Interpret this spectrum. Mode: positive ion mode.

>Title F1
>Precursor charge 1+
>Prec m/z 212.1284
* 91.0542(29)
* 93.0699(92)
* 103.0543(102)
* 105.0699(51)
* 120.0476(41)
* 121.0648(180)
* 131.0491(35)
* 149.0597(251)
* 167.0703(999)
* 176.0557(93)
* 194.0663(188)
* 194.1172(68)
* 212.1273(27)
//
Fragments: 167.0703 C9H11O3+, 149.0597 C9H9O2+. Ion formula C11H18NO3+; adduct and structure open. (p = 1.00). It comes off at 54 s.

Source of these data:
Source given for the study: environmental samples
Acquired on: Q Exactive
Study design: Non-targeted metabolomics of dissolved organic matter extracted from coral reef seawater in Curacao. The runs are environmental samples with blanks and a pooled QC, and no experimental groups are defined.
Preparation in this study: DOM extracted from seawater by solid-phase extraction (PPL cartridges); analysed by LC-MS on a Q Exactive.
Run details: material: coral reef seawater dissolved organic matter; setting: coral reef; method: Q Exactive LC-MS; extract: solid-phase extraction (PPL)
Project: DOM - Curacao Coral Reef
